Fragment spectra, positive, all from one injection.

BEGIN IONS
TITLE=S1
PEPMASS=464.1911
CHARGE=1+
288.1588 999 C17H22NO3+ (C6H8O6 lost)
203.0699 847 C12H11O3+
289.1620 209
137.0594 133 C8H9O2+
204.0738 98
464.1915 64 C23H30NO9+ (precursor)
84.0813 39
112.0760 33
143.0494 32
80.9485 28
175.0751 28
290.1643 26
86.0971 24
360.2457 22
END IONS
C23H30NO9+; most likely C23H29NO9 as [M+H]+. No structure assigned. Likely class: Organooxygen compounds. Retention 199 s.
Candidates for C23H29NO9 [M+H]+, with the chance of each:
- COc1cc(C=CC=CC(=O)N2CCCCC2)ccc1OC1OC(C(=O)O)C(O)C(O)C1O (in silico): 21%
- COc1ccc(C=CC=CC(=O)N2CCCCC2)cc1OC1OC(C(=O)O)C(O)C(O)C1O (in silico): 3%
- other: 76%

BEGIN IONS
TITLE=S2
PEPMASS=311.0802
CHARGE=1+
311.0801 999 C12H15N4O4S+ (precursor)
156.0765 850 C6H10N3O2+ (C6H5NO2S lost)
156.0111 723 C6H6NO2S+ (C6H9N3O2 lost)
108.0445 397 C6H6NO+
92.0498 230 C6H6N+
245.1028 201 C12H13N4O2+ (H2O2S lost)
218.0226 125 C6H8N3O4S+ (C6H7N lost)
155.0687 61
157.0797 52
157.0146 50
230.0793 39
173.0581 35
154.0608 35 C6H8N3O2+ (C6H7NO2S lost)
109.0479 30
END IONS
Level 2: Sulfadimethoxine | C12H14N4O4S | [M+H]+ | COc1cc(NS(=O)(=O)c2ccc(N)cc2)nc(OC)n1 Alternative with the same formula: Sulfadoxine (COc1ncnc(NS(=O)(=O)c2ccc(N)cc2)c1OC). Compound class: Benzenoids > Benzene and substituted derivatives. Retention 200 s.

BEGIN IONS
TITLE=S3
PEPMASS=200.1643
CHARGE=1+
81.0704 999 C6H9+ (C5H13NO2 lost)
95.0859 949 C7H11+ (C4H11NO2 lost)
85.0652 544 C5H9O+ (C6H13NO lost)
128.1433 535
147.1166 512 C11H15+ (2 H2O + NH3 lost)
128.9507 489
67.0549 396 C5H7+ (C6H15NO2 lost)
131.9741 392
165.1271 336 C11H17O+ (H2O + NH3 lost)
71.0498 245 C4H7O+ (C7H15NO lost)
69.0705 211 C5H9+ (C6H13NO2 lost)
123.1169 197 C9H15+ (C2H7NO2 lost)
158.9611 190
159.9690 163
END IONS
Ion formula C11H22NO2+; adduct and structure open. Retention 204 s.

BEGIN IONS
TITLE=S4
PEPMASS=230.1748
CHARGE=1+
212.1641 999 C12H22NO2+ (H2O lost)
149.1323 324 C11H17+ (CH7NO3 lost)
195.1375 227 C12H19O2+ (H2O + NH3 lost)
166.1588 200 C11H20N+ (CH2O2 + H2O lost)
213.1676 172
177.1272 138 C12H17O+ (2 H2O + NH3 lost)
194.1537 137 C12H20NO+ (2 H2O lost)
121.1012 119 C9H13+ (C3H11NO3 lost)
184.1690 99 C11H22NO+ (CH2O2 lost)
69.0704 97 C5H9+ (C7H15NO3 lost)
167.1427 94 C11H19O+ (CH5NO2 lost)
95.0859 92 C7H11+ (C5H13NO3 lost)
213.1480 89 C12H21O3+ (NH3 lost)
208.9544 87
END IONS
Ion formula C12H24NO3+; adduct and structure open. Retention 211 s.

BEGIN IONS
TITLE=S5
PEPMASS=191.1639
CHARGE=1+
59.0498 999 C3H7O+ (C7H16O2 lost)
128.0192 864
57.0706 174 C4H9+ (C6H14O3 lost)
146.0296 118
110.0089 113
100.0246 82
129.0201 63
151.0880 45
62.9824 44
105.9632 37
151.0348 35
60.0532 32
133.0647 29
86.9930 27
END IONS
C10H23O3+; most likely C10H22O3 as [M+H]+. No structure assigned. Likely class: Organooxygen compounds. Retention 217 s.
Candidates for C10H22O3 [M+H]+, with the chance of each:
- 1-(1-butoxypropan-2-yloxy)propan-2-ol, CCCCOCC(C)OCC(C)O: 27%
- 2-(2-butoxypropoxy)propan-1-ol, CCCCOC(C)COC(C)CO: 5%
- 3-(3-butoxypropoxy)propan-1-ol, CCCCOCCCOCCCO (in silico): 3%
- 1-(2-butoxypropoxy)propan-2-ol, CCCCOC(C)COCC(C)O: 3%
- other: 62%

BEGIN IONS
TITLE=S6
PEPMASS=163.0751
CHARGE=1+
105.0337 999 C7H5O+ (C3H6O lost)
163.0752 280 C10H11O2+ (precursor)
100.0246 148
140.0297 101
139.9819 100
118.0350 83
57.0706 71
89.0601 63
124.0869 59
107.0703 42
55.0549 38
END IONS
Ion formula C10H11O2+; adduct and structure open. Retention 226 s.
Candidates, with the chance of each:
- 3-hydroxypropyl benzoate, O=C(OCCCO)c1ccccc1 as [M+H-H2O]+: 5%
- Benzoylacetone, CC(=O)CC(=O)c1ccccc1 as [M+H]+: 5%
- Allyl benzoate, C=CCOC(=O)c1ccccc1 as [M+H]+: 4%
- other: 86%

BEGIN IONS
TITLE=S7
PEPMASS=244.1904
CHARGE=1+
226.1797 999 C13H24NO2+ (H2O lost)
180.1743 309 C12H22N+ (CH2O2 + H2O lost)
227.1831 175
163.1478 164 C12H19+ (CH7NO3 lost)
208.1692 123 C13H22NO+ (2 H2O lost)
81.0703 111 C6H9+ (C7H17NO3 lost)
95.0859 105 C7H11+ (C6H15NO3 lost)
83.0859 93 C6H11+ (C7H15NO3 lost)
97.1015 68 C7H13+ (C6H13NO3 lost)
181.1583 65 C12H21O+ (CH5NO2 lost)
107.0857 65 C8H11+ (C5H15NO3 lost)
121.1012 62 C9H13+ (C4H13NO3 lost)
198.1850 58 C12H24NO+ (CH2O2 lost)
173.1322 56 C13H17+ (H9NO3 lost)
END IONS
C13H26NO3+; most likely C13H25NO3 as [M+H]+. No structure assigned. Likely class: Fatty Acyls. Retention 227 s.
Candidates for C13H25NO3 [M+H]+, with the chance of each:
- 13-amino-13-oxotridecanoic acid, NC(=O)CCCCCCCCCCCC(=O)O (in silico): 21%
- other: 79%

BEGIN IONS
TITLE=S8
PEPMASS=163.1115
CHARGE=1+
107.0493 999 C7H7O+ (C4H8 lost)
135.0804 604 C9H11O+ (C2H4 lost)
163.1113 372 C11H15O+ (precursor)
105.0339 174 C7H5O+ (C4H10 lost)
100.0246 134
108.0525 91
57.0706 83 C4H9+ (C7H6O lost)
139.9818 81
124.0869 76
89.0601 76
95.0497 41 C6H7O+ (C5H8 lost)
84.0164 39
59.0611 38
116.9662 37
END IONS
Ion formula C11H15O+; adduct and structure open. Retention 234 s.
Candidates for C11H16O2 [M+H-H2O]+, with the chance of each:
- 1-(4-ethoxyphenyl)propan-1-ol, CCOc1ccc(C(O)CC)cc1: 18%
- other: 82%

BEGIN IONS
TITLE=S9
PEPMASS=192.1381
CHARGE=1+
119.0492 999 C8H7O+ (C4H11N lost)
192.1379 795 C12H18NO+ (precursor)
128.0192 220
120.0524 99
100.0759 76 C5H10NO+ (C7H8 lost)
135.0438 48
100.0246 35
129.0197 31
72.0449 31
109.0649 29
130.0167 24
110.0088 24
146.0296 23
END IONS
Ion formula C12H18NO+; adduct and structure open. Likely class: Benzene and substituted derivatives. Retention 236 s.

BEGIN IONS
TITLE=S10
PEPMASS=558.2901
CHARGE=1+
347.2212 999 C21H31O4+
165.0907 847 C10H13O2+
329.2103 399 C21H29O3+
203.1062 248 C13H15O2+
348.2239 214
311.2004 148
205.1220 130 C13H17O2+
149.0958 122 C10H13O+
226.9511 110
166.0940 105
217.1211 95
472.9828 89
330.2126 87
177.0906 87 C11H13O2+
END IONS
C27H44NO11+; most likely C27H40O11 as [M+NH4]+. No structure assigned. Retention 241 s.

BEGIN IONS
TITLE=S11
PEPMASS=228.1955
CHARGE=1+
95.0858 999 C7H11+ (C6H15NO2 lost)
175.1479 625 C13H19+ (2 H2O + NH3 lost)
109.1013 587 C8H13+ (C5H13NO2 lost)
81.0703 431 C6H9+ (C7H17NO2 lost)
83.0860 392 C6H11+ (C7H15NO2 lost)
67.0548 288 C5H7+ (C8H19NO2 lost)
193.1584 262 C13H21O+ (H2O + NH3 lost)
97.1015 258 C7H13+ (C6H13NO2 lost)
69.0705 203 C5H9+ (C8H17NO2 lost)
133.1010 197 C10H13+ (C3H13NO2 lost)
55.0549 186 C4H7+ (C9H19NO2 lost)
119.0855 185 C9H11+ (C4H15NO2 lost)
228.1954 145 C13H26NO2+ (precursor)
93.0702 122 C7H9+ (C6H17NO2 lost)
END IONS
Ion formula C13H26NO2+; adduct and structure open. Likely class: Fatty Acyls. Retention 243 s.

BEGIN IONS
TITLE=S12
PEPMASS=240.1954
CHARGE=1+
95.0859 999 C7H11+ (C7H15NO2 lost)
81.0704 659 C6H9+ (C8H17NO2 lost)
69.0705 554 C5H9+ (C9H17NO2 lost)
198.2216 533
100.1124 530
83.0860 400 C6H11+ (C8H15NO2 lost)
97.1015 359 C7H13+ (C7H13NO2 lost)
121.1012 336 C9H13+ (C5H13NO2 lost)
109.1014 333 C8H13+ (C6H13NO2 lost)
223.1691 262 C14H23O2+ (NH3 lost)
60.0451 244
67.0549 226 C5H7+ (C9H19NO2 lost)
111.1170 217 C8H15+ (C6H11NO2 lost)
159.9690 216
END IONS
Ion formula C14H26NO2+; adduct and structure open. Retention 253 s.

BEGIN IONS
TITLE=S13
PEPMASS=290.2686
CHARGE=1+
290.2684 999 C16H36NO3+ (precursor)
242.2473 346 C15H32NO+ (CH4O2 lost)
122.0812 69 C4H12NO3+ (C12H24 lost)
74.0606 57 C3H8NO+
243.2512 54
88.0761 53 C4H10NO+
56.0502 48 C3H6N+
118.0864 45 C5H12NO2+ (C11H24O lost)
58.0659 40 C3H8N+
90.9770 24
272.2583 20 C16H34NO2+ (H2O lost)
57.0706 19 C4H9+
71.0861 15 C5H11+
86.0604 15 C4H8NO+
END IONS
C16H36NO3+; most likely C16H35NO3 as [M+H]+. No structure assigned. Likely class: Organonitrogen compounds. Retention 262 s.
Candidates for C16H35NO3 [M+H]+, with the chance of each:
- N,N-bis(2-hydroxyethyl)dodecan-1-amine oxide, CCCCCCCCCCCC[N+]([O-])(CCO)CCO: 49%
- other: 51%

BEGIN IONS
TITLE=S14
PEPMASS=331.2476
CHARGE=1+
295.2263 999 C18H31O3+ (2 H2O lost)
277.2158 621 C18H29O2+ (3 H2O lost)
128.9535 559
121.1012 493 C9H13+
139.1116 436 C9H15O+ (C9H20O4 lost)
95.0859 435 C7H11+
85.1016 370 C6H13+
113.0963 352 C7H13O+
81.0704 306 C6H9+
80.9483 257
296.2299 235
93.0703 224 C7H9+
149.0595 221 C9H9O2+ (C9H26O3 lost)
147.1169 209 C11H15+ (C7H20O5 lost)
END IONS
C18H35O5+; most likely C18H34O5 as [M+H]+. No structure assigned. Retention 264 s.

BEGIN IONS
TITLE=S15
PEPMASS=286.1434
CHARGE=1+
201.0543 999 C12H9O3+ (C5H11N lost)
286.1433 818 C17H20NO3+ (precursor)
135.0441 166 C8H7O2+ (C9H13NO lost)
202.0577 135
82.9454 94
112.0758 77 C6H10NO+ (C11H10O2 lost)
90.9770 46
173.0596 43 C11H9O2+ (C6H11NO lost)
80.9483 42
171.0438 41 C11H7O2+ (C6H13NO lost)
115.0544 35 C9H7+ (C8H13NO3 lost)
143.0488 33 C10H7O+ (C7H13NO2 lost)
86.0968 26 C5H12N+
69.0705 26
END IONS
Neutral formula C17H19NO3 ([M+H]+); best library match Piperine, SMILES O=C(C=CC=Cc1ccc2c(c1)OCO2)N1CCCCC1. (Alkaloids and derivatives). Retention 276 s.

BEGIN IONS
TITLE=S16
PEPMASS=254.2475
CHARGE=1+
254.2473 999 C16H32NO+ (precursor)
69.0705 367 C5H9+ (C11H23NO lost)
212.2370 353 C14H30N+ (C2H2O lost)
83.0860 323 C6H11+ (C10H21NO lost)
60.0451 267 C2H6NO+ (C14H26 lost)
97.1015 226 C7H13+ (C9H19NO lost)
57.0706 156 C4H9+ (C12H23NO lost)
128.9535 149
111.1170 125 C8H15+ (C8H17NO lost)
95.0859 121 C7H11+ (C9H21NO lost)
71.0862 104 C5H11+ (C11H21NO lost)
55.0550 100 C4H7+ (C12H25NO lost)
121.1013 92 C9H13+ (C7H19NO lost)
82.9455 91
END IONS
Ion formula C16H32NO+; adduct and structure open. Retention 276 s.
Candidates, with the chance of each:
- N-[(Z)-tetradec-9-enyl]acetamide, CCCCC=CCCCCCCCCNC(C)=O as [M+H]+: 12%
- N-(3-hydroxytetradecan-2-yl)acetamide, CCCCCCCCCCCC(O)C(C)NC(C)=O as [M+H-H2O]+: 7%
- other: 81%

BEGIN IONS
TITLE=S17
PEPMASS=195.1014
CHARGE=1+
167.0700 999 C9H11O3+ (C2H4 lost)
95.0495 766 C6H7O+ (C5H8O2 lost)
113.9638 546
149.0595 272 C9H9O2+ (C2H6O lost)
149.9613 253
172.9773 217
131.9741 154
126.9720 136
123.0805 130 C8H11O+ (C3H4O2 lost)
131.9508 129
168.0732 104
119.9508 102
135.0438 85 C8H7O2+ (C3H8O lost)
144.9823 84
END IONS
C11H15O3+; most likely C11H14O3 as [M+H]+. No structure assigned. Retention 290 s.
Candidates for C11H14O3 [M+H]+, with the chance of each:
- Ethyl 4-ethoxybenzoate, CCOC(=O)c1ccc(OCC)cc1: 41%
- other: 59%

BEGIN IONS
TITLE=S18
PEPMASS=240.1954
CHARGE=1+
123.0804 999 C8H11O+ (C6H15NO lost)
57.0706 584 C4H9+ (C10H17NO2 lost)
85.0652 490 C5H9O+ (C9H17NO lost)
159.9688 275
100.1124 234
177.9794 192
223.1689 180 C14H23O2+ (NH3 lost)
131.9742 164
95.0858 119 C7H11+ (C7H15NO2 lost)
124.0838 112
121.1012 102 C9H13+ (C5H13NO2 lost)
198.2213 94
90.9770 94
205.1584 89 C14H21O+ (H2O + NH3 lost)
END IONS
Ion formula C14H26NO2+; adduct and structure open. Retention 296 s.

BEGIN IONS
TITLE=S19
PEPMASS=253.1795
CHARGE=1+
197.1169 999 C11H17O3+ (C4H8 lost)
141.0545 600 C7H9O3+ (C8H16 lost)
212.2370 444
128.9536 355
83.0860 310 C6H11+ (C9H14O3 lost)
57.0706 272 C4H9+ (C11H16O3 lost)
179.1065 272 C11H15O2+ (C4H10O lost)
69.0705 254 C5H9+ (C10H16O3 lost)
97.1015 229 C7H13+ (C8H12O3 lost)
80.9484 195
60.0451 178
253.1794 162 C15H25O3+ (precursor)
111.1171 159 C8H15+ (C7H10O3 lost)
90.9770 150
END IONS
C15H25O3+; most likely C15H24O3 as [M+H]+. No structure assigned. Retention 298 s.

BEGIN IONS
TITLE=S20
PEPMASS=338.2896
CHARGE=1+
89.0601 999
133.0858 349
321.2629 345 C17H37O5+ (NH3 lost)
71.0861 280 C5H11+
195.1224 268 C8H19O5+ (C9H21N lost)
85.1016 167 C6H13+
57.0706 128 C4H9+
177.1120 80
322.2667 80
151.0966 50 C6H15O4+ (C11H25NO lost)
107.0706 46 C4H11O3+
80.9483 40
90.0635 40
69.0705 34
END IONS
C17H40NO5+; most likely C17H36O5 as [M+NH4]+. No structure assigned. Likely class: Organooxygen compounds. Retention 301 s.
Candidates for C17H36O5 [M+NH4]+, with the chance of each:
- 2-[2-[2-(2-nonoxyethoxy)ethoxy]ethoxy]ethanol, CCCCCCCCCOCCOCCOCCOCCO: 29%
- 2-[2-[2-[2-(7-methyloctoxy)ethoxy]ethoxy]ethoxy]ethanol, CC(C)CCCCCCOCCOCCOCCOCCO: 18%
- 2-[2-[2-[2-(6-methyloctoxy)ethoxy]ethoxy]ethoxy]ethanol, CCC(C)CCCCCOCCOCCOCCOCCO: 9%
- other: 44%

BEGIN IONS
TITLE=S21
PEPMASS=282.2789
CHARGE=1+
282.2787 999 C18H36NO+ (precursor)
240.2682 311 C16H34N+ (C2H2O lost)
97.1015 272 C7H13+ (C11H23NO lost)
69.0705 244 C5H9+
83.0860 240 C6H11+ (C12H25NO lost)
60.0451 220 C2H6NO+
57.0706 162 C4H9+
80.9483 111
90.9770 107
241.2718 106
111.1170 99 C8H15+ (C10H21NO lost)
55.0549 94 C4H7+
71.0862 61 C5H11+
81.0705 60 C6H9+
END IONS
Ion formula C18H36NO+; adduct and structure open. Retention 308 s.
Candidates, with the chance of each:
- N-[(E)-hexadec-2-enyl]acetamide, CCCCCCCCCCCCCC=CCNC(C)=O as [M+H]+: 44%
- N-[(2S,3R)-3-hydroxyhexadecan-2-yl]acetamide, CCCCCCCCCCCCCC(O)C(C)NC(C)=O as [M+H-H2O]+: 8%
- other: 48%

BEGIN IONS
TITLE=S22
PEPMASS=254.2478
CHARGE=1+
123.0805 999 C8H11O+ (C8H21N lost)
71.0861 759 C5H11+ (C11H21NO lost)
254.2475 745 C16H32NO+ (precursor)
99.0807 452 C6H11O+ (C10H21N lost)
212.2370 257 C14H30N+ (C2H2O lost)
83.0860 229 C6H11+ (C10H21NO lost)
69.0705 218 C5H9+ (C11H23NO lost)
57.0706 191 C4H9+ (C12H23NO lost)
128.9536 185
237.1845 164
93.0703 145 C7H9+ (C9H23NO lost)
60.0451 143 C2H6NO+ (C14H26 lost)
55.0549 137 C4H7+ (C12H25NO lost)
97.1014 125 C7H13+ (C9H19NO lost)
END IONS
Ion formula C16H32NO+; adduct and structure open. Retention 316 s.
Candidates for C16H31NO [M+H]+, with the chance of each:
- N-[(E)-tetradec-2-enyl]acetamide, CCCCCCCCCCCC=CCNC(C)=O: 25%
- other: 75%

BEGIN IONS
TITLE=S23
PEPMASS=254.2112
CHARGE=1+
123.0804 999 C8H11O+ (C7H17NO lost)
71.0861 727 C5H11+ (C10H17NO2 lost)
99.0808 509 C6H11O+ (C9H17NO lost)
69.0705 359 C5H9+ (C10H19NO2 lost)
83.0860 354 C6H11+ (C9H17NO2 lost)
212.2369 339
95.0859 263 C7H11+ (C8H17NO2 lost)
121.1012 186 C9H13+ (C6H15NO2 lost)
128.9534 171
82.9454 163
97.1015 156 C7H13+ (C8H15NO2 lost)
219.1738 134 C15H23O+ (H2O + NH3 lost)
137.0959 131 C9H13O+ (C6H15NO lost)
237.1849 125 C15H25O2+ (NH3 lost)
END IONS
C15H28NO2+; most likely C15H24O2 as [M+NH4]+. No structure assigned. Retention 317 s.

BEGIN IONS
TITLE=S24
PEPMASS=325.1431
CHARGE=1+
179.0853 999 C14H11+ (C6H10O4 lost)
207.1166 383 C16H15+ (C4H6O4 lost)
205.0646 186 C15H9O+ (C5H12O3 lost)
180.0886 156
208.1199 72
165.0697 58 C13H9+ (C7H12O4 lost)
251.1063 54 C17H15O2+ (C3H6O2 lost)
80.9483 51
178.0773 32
206.0676 30
END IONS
C20H21O4+; most likely C20H20O4 as [M+H]+. No structure assigned. Retention 323 s.
Candidates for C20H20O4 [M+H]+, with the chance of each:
- ethyl 9-(2-ethoxy-2-oxoethyl)fluorene-9-carboxylate, CCOC(=O)CC1(C(=O)OCC)c2ccccc2-c2ccccc21: 30%
- CCOC(=O)C1(C(=O)OCC)Cc2ccccc2-c2ccccc21 (in silico): 8%
- diethyl 2-(9H-fluoren-9-yl)propanedioate, CCOC(=O)C(C(=O)OCC)C1c2ccccc2-c2ccccc21: 7%
- other: 55%

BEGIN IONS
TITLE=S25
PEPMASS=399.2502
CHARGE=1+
199.0727 999 C6H16O5P+
57.0706 753 C4H9+
299.1612 409 C12H28O6P+ (C6H12O lost)
55.0550 348 C4H7+
83.0860 325 C6H11+
101.0964 311 C6H13O+
143.0102 189 C2H8O5P+
98.9845 160 H4O4P+
59.0498 81 C3H7O+
200.0761 76
124.9998 62 C2H6O4P+
300.1644 50
399.2488 44 C18H40O7P+ (precursor)
58.0739 39
END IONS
Best structure, with high confidence: Tri(butoxyethyl)phosphate, CCCCOCCOP(=O)(OCCOCCCC)OCCOCCCC (C18H39O7P, [M+H]+). Likely class: Organic phosphoric acids and derivatives. Retention 332 s.
Candidates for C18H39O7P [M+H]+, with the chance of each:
- Tri(butoxyethyl)phosphate, CCCCOCCOP(=O)(OCCOCCCC)OCCOCCCC: 97%
- other: 3%

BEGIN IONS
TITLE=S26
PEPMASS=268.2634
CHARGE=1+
123.0805 999 C8H11O+ (C9H23N lost)
85.1016 485 C6H13+ (C11H21NO lost)
268.2630 357 C17H34NO+ (precursor)
113.0962 336 C7H13O+ (C10H21N lost)
90.9770 308
95.0859 209 C7H11+ (C10H23NO lost)
83.0860 192 C6H11+ (C11H23NO lost)
80.9483 180
69.0705 173 C5H9+ (C12H25NO lost)
57.0706 165 C4H9+
251.2003 161
97.1016 149 C7H13+ (C10H21NO lost)
226.2527 149 C15H32N+ (C2H2O lost)
81.0703 133 C6H9+ (C11H25NO lost)
END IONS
Ion formula C17H34NO+; adduct and structure open. Retention 336 s.
Candidates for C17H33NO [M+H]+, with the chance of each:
- N-[(E)-pentadec-2-enyl]acetamide, CCCCCCCCCCCCC=CCNC(C)=O: 15%
- amylamine-C12:1, C=CCCCCCCCCCC(=O)NCCCCC: 3%
- other: 82%

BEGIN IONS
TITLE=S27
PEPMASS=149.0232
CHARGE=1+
149.0232 999 C8H5O3+ (precursor)
121.0285 199 C7H5O2+ (CO lost)
128.0193 105
100.0246 59
65.0392 41 C5H5+ (C3O3 lost)
80.9483 28
105.0035 26
93.0338 25 C6H5O+ (C2O2 lost)
111.0442 21
110.0089 18
108.9044 15
122.0316 14
118.0349 12
82.0141 9
END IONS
Ion formula C8H5O3+; adduct and structure open. May be an in-source fragment. Retention 342 s.

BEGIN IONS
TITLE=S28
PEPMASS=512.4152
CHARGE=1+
89.0601 999 C4H9O2+
133.0858 693 C6H13O3+
327.2008 337 C14H31O8+ (C12H27N lost)
177.1119 183 C8H17O4+
90.9770 57
328.2042 56
134.0893 55
90.0635 42
239.1484 35
283.1746 28
87.0445 25
107.0704 23
151.0964 20
END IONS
C26H58NO8+; most likely C26H54O8 as [M+NH4]+. No structure assigned. Likely class: Organooxygen compounds. Retention 352 s.
Candidates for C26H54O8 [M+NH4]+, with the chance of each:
- Dodecylheptaglycol, CCCCCCCCCCCCOCCOCCOCCOCCOCCOCCOCCO: 30%
- CCCCCCCCCCC(C)OCCOCCOCCOCCOCCOCCOCCO (in silico): 5%
- other: 65%

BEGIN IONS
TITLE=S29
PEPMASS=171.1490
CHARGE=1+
100.1124 999 C6H14N+ (C3H5NO lost)
171.1489 232 C9H19N2O+ (precursor)
149.9402 162
89.0714 148 C3H9N2O+ (C6H10 lost)
72.0449 104 C3H6NO+ (C6H13N lost)
101.1157 93
128.1434 92 C8H18N+ (HNCO lost)
90.9036 85
131.9297 54
72.0814 54 C4H10N+ (C5H9NO lost)
130.0611 42
88.9530 33
83.0860 32
109.1014 31
END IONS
C9H19N2O+; most likely C9H18N2O as [M+H]+. No structure assigned. Retention 357 s.
Candidates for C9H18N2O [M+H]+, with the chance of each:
- 2-amino-N-cyclohexylpropanamide, CC(N)C(=O)NC1CCCCC1: 21%
- other: 79%

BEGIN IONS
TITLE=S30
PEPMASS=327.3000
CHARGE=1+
71.0610 999 C3H7N2+
72.0450 514 C3H6NO+
264.8724 469
282.2781 400
89.0714 339 C3H9N2O+
80.9483 218
98.9846 202
82.9454 196
226.8935 159
90.9771 116
282.8834 77
208.8825 71
236.8768 71
74.8838 70
END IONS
C19H39N2O2+; most likely C19H38N2O2 as [M+H]+. No structure assigned. Retention 359 s.

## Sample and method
Species: Homo sapiens
Instrument: Q Exactive
Material: blood plasma
Study: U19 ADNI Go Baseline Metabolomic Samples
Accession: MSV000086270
